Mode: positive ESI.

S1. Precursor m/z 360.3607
tall [>30%]: 360.3618 [C25H46N+ precursor], 268.2990 [C18H38N+ loss of C7H8], 163.0752, 105.0337, 91.0536 [C7H7+]
medium [10-30%]: 269.2998
short [<10%]: 293.2008, 203.0433, 132.0852, 113.0237, 108.0903, 106.0347, 87.1153, 78.0415
Assignment: [M]+ of C25H46N: Cetalkonium, CCCCCCCCCCCCCCCC[N+](C)(C)Cc1ccccc1, or an isomer much like it. Class: Benzene and substituted derivatives. Eluted at 483 s.
Ranked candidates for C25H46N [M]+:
- Cetalkonium, CCCCCCCCCCCCCCCC[N+](C)(C)Cc1ccccc1: 0.94
- none of these: 0.06

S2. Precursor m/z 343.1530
tall [>30%]: 105.0326 [C7H5O+]
medium [10-30%]: 303.1907, 163.0740 [C10H11O2+ loss of C10H12O3]
short [<10%]: 283.1698, 267.1597, 237.0999, 227.1397, 197.0428, 141.0063, 123.0292 [C3H7O5+], 106.0341, 105.0687 [C8H9+], 95.0486 [C6H7O+], 89.0626
Assignment: Likely formula C20H22O5 ([M+H]+, ion C20H23O5+). Eluted at 490 s.
Ranked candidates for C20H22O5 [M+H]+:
- Di(propylene glycol) dibenzoate, CC(COCC(C)OC(=O)c1ccccc1)OC(=O)c1ccccc1: 0.31
- 2-(2-benzoyloxypropoxy)propyl benzoate, CC(COC(=O)c1ccccc1)OCC(C)OC(=O)c1ccccc1: 0.28
- none of these: 0.41

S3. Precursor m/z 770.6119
tall [>30%]: 262.2529 [C18H32N+]
medium [10-30%]: 752.6052 [C44H82NO8+ loss of H2O], 590.5473 [C38H72NO3+ loss of C6H12O6], 574.5525 [C38H72NO2+ loss of C6H12O7], 573.5473 [C38H71NO2+•], 572.5400 [C38H70NO2+ loss of C6H14O7], 328.3207 [C20H42NO2+], 313.2747 [C22H35N+•], 280.2582, 263.2568, 250.2493
short [<10%]: 768.6035, 767.6311, 767.5803
Assignment: Lipid HexCer 38:2;O3 (C44H83NO9, [M+H]+); chains and positions are not fixed. Eluted at 716 s.

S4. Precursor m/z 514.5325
tall [>30%]: 514.5319 [C36H68N+ precursor], 422.4702 [C29H60N+ loss of C7H8], 240.2668 [C16H34N+]
medium [10-30%]: 424.4727, 423.4597
short [<10%]: 512.4890, 469.4519, 457.3561, 283.2596, 268.2918, 241.2796, 240.0690, 227.1646, 195.9714
Assignment: Composition C36H68N+; not identified further. Eluted at 720 s.
Ranked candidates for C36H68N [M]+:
- benzyl-methyl-di(tetradecyl)azanium, CCCCCCCCCCCCCC[N+](C)(CCCCCCCCCCCCCC)Cc1ccccc1: 0.38
- none of these: 0.62

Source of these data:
Source: Homo sapiens
Instrument: maXis
Study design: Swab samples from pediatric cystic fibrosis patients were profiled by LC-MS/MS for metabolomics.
Clinical group: pediatric cystic fibrosis
Method: maXis LC-MS/MS
Title: Pediatric CF samples
MassIVE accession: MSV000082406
